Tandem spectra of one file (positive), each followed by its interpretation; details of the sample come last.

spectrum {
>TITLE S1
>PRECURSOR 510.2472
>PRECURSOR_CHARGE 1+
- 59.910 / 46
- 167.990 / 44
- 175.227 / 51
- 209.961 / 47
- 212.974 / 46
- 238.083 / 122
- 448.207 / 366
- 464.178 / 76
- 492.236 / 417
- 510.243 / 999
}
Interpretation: Unassigned. Eluted at 178 s.

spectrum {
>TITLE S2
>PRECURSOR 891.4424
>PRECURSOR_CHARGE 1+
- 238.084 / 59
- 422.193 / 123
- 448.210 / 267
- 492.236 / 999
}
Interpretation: No annotation. Eluted at 166 s.

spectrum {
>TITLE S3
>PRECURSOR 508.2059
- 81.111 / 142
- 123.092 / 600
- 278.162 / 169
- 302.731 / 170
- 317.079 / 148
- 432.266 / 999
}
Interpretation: No confident match or formula. Eluted at 171 s.

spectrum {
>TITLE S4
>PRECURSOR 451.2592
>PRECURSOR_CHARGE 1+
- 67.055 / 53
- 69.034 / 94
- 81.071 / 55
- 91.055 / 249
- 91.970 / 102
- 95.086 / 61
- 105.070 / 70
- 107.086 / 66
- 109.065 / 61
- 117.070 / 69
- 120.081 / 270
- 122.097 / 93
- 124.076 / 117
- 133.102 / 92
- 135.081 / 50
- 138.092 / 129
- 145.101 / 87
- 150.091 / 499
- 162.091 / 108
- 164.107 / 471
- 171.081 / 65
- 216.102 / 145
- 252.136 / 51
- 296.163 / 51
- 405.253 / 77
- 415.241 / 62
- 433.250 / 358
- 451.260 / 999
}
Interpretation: The ion is C27H35N2O4+. Eluted at 179 s.
Peak formulas, by exact mass: 67.055: C5H7+ | 69.034: C4H5O+ | 81.071: C6H9+ | 91.055: C7H7+ | 95.086: C7H11+ | 105.070: C8H9+ | 107.086: C8H11+ | 109.065: C7H9O+ | 117.070: C9H9+ | 120.081: C8H10N+ | 122.097: C8H12N+ | 124.076: C7H10NO+ | 133.102: C10H13+ | 135.081: C9H11O+ | 138.092: C8H12NO+ | 145.101: C11H13+ | 150.091: C9H12NO+ | 162.091: C10H12NO+ | 164.107: C10H14NO+ | 171.081: C12H11O+ | 216.102: C13H14NO2+ | 252.136: C14H20O4+• | 296.163: C19H22NO2+ | 405.253: C26H33N2O2+ loss of CH2O2 | 415.241: C27H31N2O2+ loss of 2 H2O | 433.250: C27H33N2O3+ loss of H2O | 451.260: precursor

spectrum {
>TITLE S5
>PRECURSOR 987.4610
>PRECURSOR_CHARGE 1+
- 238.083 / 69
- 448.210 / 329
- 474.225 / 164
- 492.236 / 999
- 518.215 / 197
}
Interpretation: Unknown. Eluted at 176 s.

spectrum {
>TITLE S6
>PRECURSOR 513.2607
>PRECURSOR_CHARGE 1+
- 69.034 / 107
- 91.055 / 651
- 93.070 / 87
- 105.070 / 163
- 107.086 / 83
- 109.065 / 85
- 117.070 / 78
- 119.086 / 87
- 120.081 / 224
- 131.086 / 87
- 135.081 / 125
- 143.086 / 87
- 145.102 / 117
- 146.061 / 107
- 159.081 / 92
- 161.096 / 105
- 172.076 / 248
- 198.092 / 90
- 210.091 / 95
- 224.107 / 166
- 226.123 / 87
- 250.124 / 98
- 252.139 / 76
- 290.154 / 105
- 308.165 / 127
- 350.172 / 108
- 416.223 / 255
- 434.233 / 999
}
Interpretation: Ion C28H37N2O7+, likely [M+NH4]+ of C28H33NO7; structure open. Eluted at 175 s.
Peak formulas, by exact mass: 69.034: C4H5O+ | 91.055: C7H7+ | 93.070: C7H9+ | 105.070: C8H9+ | 107.086: C8H11+ | 109.065: C7H9O+ | 117.070: C9H9+ | 119.086: C9H11+ | 120.081: C8H10N+ | 131.086: C10H11+ | 135.081: C9H11O+ | 143.086: C11H11+ | 145.102: C11H13+ | 146.061: C9H8NO+ | 159.081: C11H11O+ | 161.096: C11H13O+ | 172.076: C11H10NO+ | 198.092: C13H12NO+ | 210.091: C14H12NO+ | 224.107: C15H14NO+ | 226.123: C15H16NO+ | 250.124: C17H16NO+ | 252.139: C17H18NO+ | 290.154: C20H20NO+ | 308.165: C20H22NO2+ | 350.172: C19H26O6+• | 416.223: C27H30NO3+ loss of CH7NO4 | 434.233: C27H32NO4+ loss of CH5NO3
Candidates for C28H33NO7 [M+NH4]+, with the chance of each: CC1=C(C)C2C(Cc3ccccc3)NC(=O)C23OC(=O)OC=CC(C)(O)C(=O)C(C)CC=CC3C1O: 8% | Cytochalasine, CC1CC=CC2C3OC3(C)C(C)C3C(Cc4ccccc4)NC(=O)C23OC(=O)OC=CC(C)(O)C1=O: 7% | other: 85%

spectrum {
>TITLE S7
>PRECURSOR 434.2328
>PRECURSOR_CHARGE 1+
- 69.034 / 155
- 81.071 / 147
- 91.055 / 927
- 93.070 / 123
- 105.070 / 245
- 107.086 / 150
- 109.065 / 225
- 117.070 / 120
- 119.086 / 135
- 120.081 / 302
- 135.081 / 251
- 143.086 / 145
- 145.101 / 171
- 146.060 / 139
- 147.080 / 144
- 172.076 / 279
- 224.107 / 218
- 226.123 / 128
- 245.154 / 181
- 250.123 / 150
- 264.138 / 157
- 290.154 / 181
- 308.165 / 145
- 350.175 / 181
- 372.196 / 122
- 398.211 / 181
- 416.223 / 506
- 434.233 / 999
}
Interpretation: The ion is C27H32NO4+. Eluted at 176 s.
Peak formulas, by exact mass: 69.034: C4H5O+ | 81.071: C6H9+ | 91.055: C7H7+ | 93.070: C7H9+ | 105.070: C8H9+ | 107.086: C8H11+ | 109.065: C7H9O+ | 117.070: C9H9+ | 119.086: C9H11+ | 120.081: C8H10N+ | 135.081: C9H11O+ | 143.086: C11H11+ | 145.101: C11H13+ | 146.060: C9H8NO+ | 147.080: C10H11O+ | 172.076: C11H10NO+ | 224.107: C15H14NO+ | 226.123: C15H16NO+ | 245.154: C16H21O2+ | 250.123: C17H16NO+ | 264.138: C18H18NO+ | 290.154: C20H20NO+ | 308.165: C20H22NO2+ | 350.175: C22H24NO3+ loss of C5H8O | 372.196: C25H26NO2+ loss of C2H6O2 | 398.211: C27H28NO2+ loss of 2 H2O | 416.223: C27H30NO3+ loss of H2O | 434.233: precursor

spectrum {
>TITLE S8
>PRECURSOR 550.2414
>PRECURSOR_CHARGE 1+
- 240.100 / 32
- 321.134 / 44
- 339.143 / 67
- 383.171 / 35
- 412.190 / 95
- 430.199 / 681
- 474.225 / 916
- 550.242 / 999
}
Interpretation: Ion C29H37NNaO8+, likely [M+Na]+ of C29H37NO8; structure open. Likely class: Isoindoles and derivatives. Eluted at 196 s.
Peak formulas, by exact mass: 430.199: C25H29NNaO4+ | 550.242: precursor
Candidates for C29H37NO8 [M+Na]+, with the chance of each: COC(=O)OC12C(=O)NC(Cc3ccccc3)C1C(C)C1(C)OC1C2C=CCC(C)C(=O)C(C)(O)CC=O: 41% | Cytochalasin Z19, C=C1C(C)C2C(Cc3ccccc3)NC(=O)C2(OC(=O)OC)C(C=CCC(C)C(=O)C(C)(O)CC=O)C1O: 9% | other: 50%

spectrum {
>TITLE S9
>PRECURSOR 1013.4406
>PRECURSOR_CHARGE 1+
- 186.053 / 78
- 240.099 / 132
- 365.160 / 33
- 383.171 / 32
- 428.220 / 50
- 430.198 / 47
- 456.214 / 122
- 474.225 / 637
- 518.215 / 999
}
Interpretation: The ion is C56H66N2NaO14+. Eluted at 192 s.
Peak formulas, by exact mass: 186.053: C9H9NNaO2+ | 240.099: C13H15NNaO2+ | 456.214: C27H31NNaO4+

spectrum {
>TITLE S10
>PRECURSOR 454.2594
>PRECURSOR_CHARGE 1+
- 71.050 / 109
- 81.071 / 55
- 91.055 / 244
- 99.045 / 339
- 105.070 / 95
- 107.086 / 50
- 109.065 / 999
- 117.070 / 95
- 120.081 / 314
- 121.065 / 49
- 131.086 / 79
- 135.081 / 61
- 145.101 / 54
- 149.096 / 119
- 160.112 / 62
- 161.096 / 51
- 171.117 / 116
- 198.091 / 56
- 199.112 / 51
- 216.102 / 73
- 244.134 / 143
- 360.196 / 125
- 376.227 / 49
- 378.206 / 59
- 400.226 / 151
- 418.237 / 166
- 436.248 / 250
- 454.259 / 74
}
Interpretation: The ion is C27H36NO5+. Eluted at 185 s.
Peak formulas, by exact mass: 71.050: C4H7O+ | 81.071: C6H9+ | 91.055: C7H7+ | 99.045: C5H7O2+ | 105.070: C8H9+ | 107.086: C8H11+ | 109.065: C7H9O+ | 117.070: C9H9+ | 120.081: C8H10N+ | 121.065: C8H9O+ | 131.086: C10H11+ | 135.081: C9H11O+ | 145.101: C11H13+ | 149.096: C10H13O+ | 160.112: C11H14N+ | 161.096: C11H13O+ | 171.117: C13H15+ | 198.091: C13H12NO+ | 199.112: C14H15O+ | 216.102: C13H14NO2+ | 244.134: C15H18NO2+ | 360.196: C24H26NO2+ loss of C3H10O3 | 376.227: C25H30NO2+ loss of C2H6O3 | 378.206: C24H28NO3+ loss of C3H8O2 | 418.237: C27H32NO3+ loss of 2 H2O | 436.248: C27H34NO4+ loss of H2O | 454.259: precursor

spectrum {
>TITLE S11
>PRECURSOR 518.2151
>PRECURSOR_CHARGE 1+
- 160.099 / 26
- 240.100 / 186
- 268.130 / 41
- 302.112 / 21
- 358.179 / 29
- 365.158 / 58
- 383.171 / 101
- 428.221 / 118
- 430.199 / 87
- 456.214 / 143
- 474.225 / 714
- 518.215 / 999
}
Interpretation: The ion is C28H33NNaO7+. Likely class: Cytochalasans. Possibly an in-source product of S5. Eluted at 176 s.
Peak formulas, by exact mass: 240.100: C13H15NNaO2+ | 268.130: C15H19NNaO2+ | 383.171: C20H26NNaO5+• | 430.199: C25H29NNaO4+ loss of C3H4O3 | 456.214: C27H31NNaO4+ loss of CH2O3 | 474.225: C27H33NNaO5+ loss of CO2 | 518.215: precursor

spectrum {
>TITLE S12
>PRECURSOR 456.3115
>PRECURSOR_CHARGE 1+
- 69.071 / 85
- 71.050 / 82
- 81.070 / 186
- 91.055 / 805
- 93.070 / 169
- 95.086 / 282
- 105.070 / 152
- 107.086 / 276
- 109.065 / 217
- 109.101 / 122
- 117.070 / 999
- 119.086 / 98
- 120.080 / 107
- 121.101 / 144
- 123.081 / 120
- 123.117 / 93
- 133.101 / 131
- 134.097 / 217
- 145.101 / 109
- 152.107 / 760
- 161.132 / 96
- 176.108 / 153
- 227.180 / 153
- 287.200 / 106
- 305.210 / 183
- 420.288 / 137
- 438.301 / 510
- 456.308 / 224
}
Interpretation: The ion is C28H42NO4+. Eluted at 189 s.
Peak formulas, by exact mass: 69.071: C5H9+ | 71.050: C4H7O+ | 81.070: C6H9+ | 91.055: C7H7+ | 93.070: C7H9+ | 95.086: C7H11+ | 105.070: C8H9+ | 107.086: C8H11+ | 109.065: C7H9O+ | 109.101: C8H13+ | 117.070: C9H9+ | 119.086: C9H11+ | 120.080: C8H10N+ | 121.101: C9H13+ | 123.081: C8H11O+ | 123.117: C9H15+ | 133.101: C10H13+ | 134.097: C9H12N+ | 145.101: C11H13+ | 152.107: C9H14NO+ | 161.132: C12H17+ | 176.108: C11H14NO+ | 227.180: C17H23+ | 287.200: C19H27O2+ | 305.210: C19H29O3+ | 420.288: C28H38NO2+ loss of 2 H2O | 438.301: C28H40NO3+ loss of H2O | 456.308: precursor

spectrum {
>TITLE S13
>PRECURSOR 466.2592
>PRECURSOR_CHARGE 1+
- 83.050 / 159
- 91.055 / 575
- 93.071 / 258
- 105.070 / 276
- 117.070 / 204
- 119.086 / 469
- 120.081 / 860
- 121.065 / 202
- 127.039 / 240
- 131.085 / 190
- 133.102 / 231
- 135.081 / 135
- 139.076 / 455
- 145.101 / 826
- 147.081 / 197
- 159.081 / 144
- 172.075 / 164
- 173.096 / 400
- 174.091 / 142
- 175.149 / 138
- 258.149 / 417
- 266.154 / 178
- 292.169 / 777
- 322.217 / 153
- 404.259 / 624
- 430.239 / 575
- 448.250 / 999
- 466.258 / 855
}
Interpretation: The ion is C28H36NO5+. Eluted at 199 s.
Peak formulas, by exact mass: 83.050: C5H7O+ | 91.055: C7H7+ | 93.071: C7H9+ | 105.070: C8H9+ | 117.070: C9H9+ | 119.086: C9H11+ | 120.081: C8H10N+ | 121.065: C8H9O+ | 127.039: C6H7O3+ | 131.085: C10H11+ | 133.102: C10H13+ | 135.081: C9H11O+ | 139.076: C8H11O2+ | 145.101: C11H13+ | 147.081: C10H11O+ | 159.081: C11H11O+ | 172.075: C11H10NO+ | 173.096: C12H13O+ | 174.091: C11H12NO+ | 175.149: C13H19+ | 258.149: C16H20NO2+ | 266.154: C18H20NO+ | 292.169: C20H22NO+ | 322.217: C22H28NO+ | 404.259: C27H34NO2+ loss of CH2O3 | 430.239: C28H32NO3+ loss of 2 H2O | 448.250: C28H34NO4+ loss of H2O | 466.258: precursor

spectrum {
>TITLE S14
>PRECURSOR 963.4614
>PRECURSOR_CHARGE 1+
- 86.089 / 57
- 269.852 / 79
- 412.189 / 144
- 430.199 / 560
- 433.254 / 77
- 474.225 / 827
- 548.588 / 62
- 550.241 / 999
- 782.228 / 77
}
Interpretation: No annotation. Eluted at 197 s.

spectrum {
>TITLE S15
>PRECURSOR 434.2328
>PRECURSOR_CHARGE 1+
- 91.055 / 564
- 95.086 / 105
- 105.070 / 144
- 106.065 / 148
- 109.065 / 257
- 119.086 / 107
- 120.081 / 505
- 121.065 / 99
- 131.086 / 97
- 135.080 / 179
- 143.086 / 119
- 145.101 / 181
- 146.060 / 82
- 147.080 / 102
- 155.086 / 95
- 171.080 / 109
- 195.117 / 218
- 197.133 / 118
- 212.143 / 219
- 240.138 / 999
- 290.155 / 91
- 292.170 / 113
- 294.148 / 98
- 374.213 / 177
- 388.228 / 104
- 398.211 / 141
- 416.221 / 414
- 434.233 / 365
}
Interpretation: The ion is C27H32NO4+. Possibly formed in the source. Eluted at 192 s.
Peak formulas, by exact mass: 91.055: C7H7+ | 95.086: C7H11+ | 105.070: C8H9+ | 106.065: C7H8N+ | 109.065: C7H9O+ | 119.086: C9H11+ | 120.081: C8H10N+ | 121.065: C8H9O+ | 131.086: C10H11+ | 135.080: C9H11O+ | 143.086: C11H11+ | 145.101: C11H13+ | 146.060: C9H8NO+ | 147.080: C10H11O+ | 155.086: C12H11+ | 171.080: C12H11O+ | 195.117: C15H15+ | 197.133: C15H17+ | 212.143: C15H18N+ | 240.138: C16H18NO+ | 290.155: C20H20NO+ | 292.170: C20H22NO+ | 294.148: C19H20NO2+ | 374.213: C25H28NO2+ loss of C2H4O2 | 388.228: C26H30NO2+ loss of CH2O2 | 398.211: C27H28NO2+ loss of 2 H2O | 416.221: C27H30NO3+ loss of H2O | 434.233: precursor

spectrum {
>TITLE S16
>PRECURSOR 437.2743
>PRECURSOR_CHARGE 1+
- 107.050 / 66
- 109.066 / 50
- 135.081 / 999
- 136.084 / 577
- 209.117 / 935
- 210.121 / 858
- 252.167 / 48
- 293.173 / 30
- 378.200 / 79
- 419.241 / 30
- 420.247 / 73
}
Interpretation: Not annotated. Eluted at 201 s.

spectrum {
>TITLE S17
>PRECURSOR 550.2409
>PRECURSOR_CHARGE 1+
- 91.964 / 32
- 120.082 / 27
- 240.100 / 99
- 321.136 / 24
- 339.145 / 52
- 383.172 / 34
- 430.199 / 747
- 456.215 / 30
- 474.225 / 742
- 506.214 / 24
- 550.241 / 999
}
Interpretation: Ion C29H37NNaO8+, likely [M+Na]+ of C29H37NO8; structure open. Likely class: Isoindoles and derivatives. Eluted at 180 s.
Peak formulas, by exact mass: 240.100: C13H15NNaO2+ | 550.241: precursor
Candidates for C29H37NO8 [M+Na]+, with the chance of each: COC(=O)OC12C(=O)NC(Cc3ccccc3)C1C(C)C1(C)OC1C2C=CCC(C)C(=O)C(C)(O)CC=O: 41% | Cytochalasin Z19, C=C1C(C)C2C(Cc3ccccc3)NC(=O)C2(OC(=O)OC)C(C=CCC(C)C(=O)C(C)(O)CC=O)C1O: 9% | other: 50%

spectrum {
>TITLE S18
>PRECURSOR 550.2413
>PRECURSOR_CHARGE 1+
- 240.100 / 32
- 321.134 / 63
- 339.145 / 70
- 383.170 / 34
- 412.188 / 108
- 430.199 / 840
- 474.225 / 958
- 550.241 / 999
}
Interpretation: Ion C29H37NNaO8+, likely [M+Na]+ of C29H37NO8; structure open. Likely class: Isoindoles and derivatives. Eluted at 204 s.
Peak formulas, by exact mass: 412.188: C25H27NNaO3+ | 430.199: C25H29NNaO4+ | 474.225: C27H33NNaO5+ loss of C2H4O3 | 550.241: precursor
Candidates for C29H37NO8 [M+Na]+, with the chance of each: COC(=O)OC12C(=O)NC(Cc3ccccc3)C1C(C)C1(C)OC1C2C=CCC(C)C(=O)C(C)(O)CC=O: 41% | Cytochalasin Z19, C=C1C(C)C2C(Cc3ccccc3)NC(=O)C2(OC(=O)OC)C(C=CCC(C)C(=O)C(C)(O)CC=O)C1O: 9% | other: 50%

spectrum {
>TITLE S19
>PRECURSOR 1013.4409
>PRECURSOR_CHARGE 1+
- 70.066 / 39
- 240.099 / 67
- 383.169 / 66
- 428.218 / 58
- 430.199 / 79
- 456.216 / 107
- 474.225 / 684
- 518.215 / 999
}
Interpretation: The ion is C56H66N2NaO14+. Eluted at 177 s.
Peak formulas, by exact mass: 240.099: C13H15NNaO2+ | 430.199: C25H29NNaO4+

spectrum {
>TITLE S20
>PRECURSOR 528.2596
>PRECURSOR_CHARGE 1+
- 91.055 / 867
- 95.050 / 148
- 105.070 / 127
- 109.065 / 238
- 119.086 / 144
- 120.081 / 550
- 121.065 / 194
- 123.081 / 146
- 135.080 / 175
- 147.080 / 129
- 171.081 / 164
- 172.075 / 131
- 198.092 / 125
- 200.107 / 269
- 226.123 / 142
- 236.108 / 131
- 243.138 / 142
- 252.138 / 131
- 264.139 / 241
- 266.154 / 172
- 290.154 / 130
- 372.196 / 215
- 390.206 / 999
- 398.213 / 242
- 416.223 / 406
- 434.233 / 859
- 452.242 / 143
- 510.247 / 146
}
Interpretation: Ion C29H38NO8+, likely [M+H]+ of C29H37NO8; structure open. Likely class: Isoindoles and derivatives. Eluted at 202 s.
Peak formulas, by exact mass: 91.055: C7H7+ | 95.050: C6H7O+ | 105.070: C8H9+ | 109.065: C7H9O+ | 119.086: C9H11+ | 120.081: C8H10N+ | 121.065: C8H9O+ | 123.081: C8H11O+ | 135.080: C9H11O+ | 147.080: C10H11O+ | 171.081: C12H11O+ | 172.075: C11H10NO+ | 198.092: C13H12NO+ | 200.107: C13H14NO+ | 226.123: C15H16NO+ | 236.108: C16H14NO+ | 243.138: C16H19O2+ | 252.138: C17H18NO+ | 264.139: C18H18NO+ | 266.154: C18H20NO+ | 290.154: C20H20NO+ | 372.196: C22H28O5+• | 390.206: C25H28NO3+ | 398.213: C27H28NO2+ | 416.223: C27H30NO3+ | 434.233: C27H32NO4+ loss of C2H6O4 | 510.247: C29H36NO7+ loss of H2O
Candidates for C29H37NO8 [M+H]+, with the chance of each: COC(=O)OC12C(=O)NC(Cc3ccccc3)C1C(C)C1(C)OC1C2C=CCC(C)C(=O)C(C)(O)CC=O: 15% | Cytochalasin Z19, C=C1C(C)C2C(Cc3ccccc3)NC(=O)C2(OC(=O)OC)C(C=CCC(C)C(=O)C(C)(O)CC=O)C1O: 6% | other: 79%

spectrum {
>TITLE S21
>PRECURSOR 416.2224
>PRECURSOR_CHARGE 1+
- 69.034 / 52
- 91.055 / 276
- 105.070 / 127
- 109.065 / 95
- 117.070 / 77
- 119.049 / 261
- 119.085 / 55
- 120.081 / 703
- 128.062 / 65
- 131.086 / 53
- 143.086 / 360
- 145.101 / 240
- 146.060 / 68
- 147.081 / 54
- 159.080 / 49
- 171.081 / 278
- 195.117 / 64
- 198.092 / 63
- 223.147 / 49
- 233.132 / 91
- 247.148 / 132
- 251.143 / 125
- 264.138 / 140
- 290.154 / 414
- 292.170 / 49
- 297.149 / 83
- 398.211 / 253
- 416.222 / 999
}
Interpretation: The ion is C27H30NO3+. Possibly formed in the source. Eluted at 191 s.
Peak formulas, by exact mass: 69.034: C4H5O+ | 91.055: C7H7+ | 105.070: C8H9+ | 109.065: C7H9O+ | 117.070: C9H9+ | 119.049: C8H7O+ | 119.085: C9H11+ | 120.081: C8H10N+ | 131.086: C10H11+ | 143.086: C11H11+ | 145.101: C11H13+ | 146.060: C9H8NO+ | 147.081: C10H11O+ | 159.080: C11H11O+ | 171.081: C12H11O+ | 195.117: C15H15+ | 198.092: C13H12NO+ | 233.132: C18H17+ | 247.148: C19H19+ | 251.143: C18H19O+ | 264.138: C18H18NO+ | 290.154: C20H20NO+ | 292.170: C20H22NO+ | 297.149: C19H21O3+ | 398.211: C27H28NO2+ loss of H2O | 416.222: precursor

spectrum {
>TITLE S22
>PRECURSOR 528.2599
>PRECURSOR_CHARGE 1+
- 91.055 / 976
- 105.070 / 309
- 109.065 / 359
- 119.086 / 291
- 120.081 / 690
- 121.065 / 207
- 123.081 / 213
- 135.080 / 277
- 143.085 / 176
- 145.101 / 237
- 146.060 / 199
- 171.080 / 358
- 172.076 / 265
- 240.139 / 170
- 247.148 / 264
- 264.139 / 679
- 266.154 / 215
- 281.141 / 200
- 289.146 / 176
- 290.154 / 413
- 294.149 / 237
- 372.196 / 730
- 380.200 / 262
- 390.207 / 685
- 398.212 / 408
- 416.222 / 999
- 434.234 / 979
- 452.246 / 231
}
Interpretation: Ion C29H38NO8+, likely [M+H]+ of C29H37NO8; structure open. Likely class: Isoindoles and derivatives. Eluted at 186 s.
Peak formulas, by exact mass: 91.055: C7H7+ | 105.070: C8H9+ | 109.065: C7H9O+ | 119.086: C9H11+ | 120.081: C8H10N+ | 121.065: C8H9O+ | 123.081: C8H11O+ | 135.080: C9H11O+ | 143.085: C11H11+ | 145.101: C11H13+ | 146.060: C9H8NO+ | 171.080: C12H11O+ | 172.076: C11H10NO+ | 240.139: C16H18NO+ | 247.148: C19H19+ | 264.139: C18H18NO+ | 266.154: C18H20NO+ | 281.141: C15H21O5+ | 290.154: C20H20NO+ | 294.149: C19H20NO2+ | 372.196: C22H28O5+• | 390.207: C25H28NO3+ | 398.212: C27H28NO2+ | 416.222: C27H30NO3+ | 434.234: C27H32NO4+ loss of C2H6O4 | 452.246: C27H34NO5+ loss of C2H4O3
Candidates for C29H37NO8 [M+H]+, with the chance of each: COC(=O)OC12C(=O)NC(Cc3ccccc3)C1C(C)C1(C)OC1C2C=CCC(C)C(=O)C(C)(O)CC=O: 15% | Cytochalasin Z19, C=C1C(C)C2C(Cc3ccccc3)NC(=O)C2(OC(=O)OC)C(C=CCC(C)C(=O)C(C)(O)CC=O)C1O: 6% | other: 79%

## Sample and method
Organism: Solanum tuberosum
MS platform: Orbitrap
Study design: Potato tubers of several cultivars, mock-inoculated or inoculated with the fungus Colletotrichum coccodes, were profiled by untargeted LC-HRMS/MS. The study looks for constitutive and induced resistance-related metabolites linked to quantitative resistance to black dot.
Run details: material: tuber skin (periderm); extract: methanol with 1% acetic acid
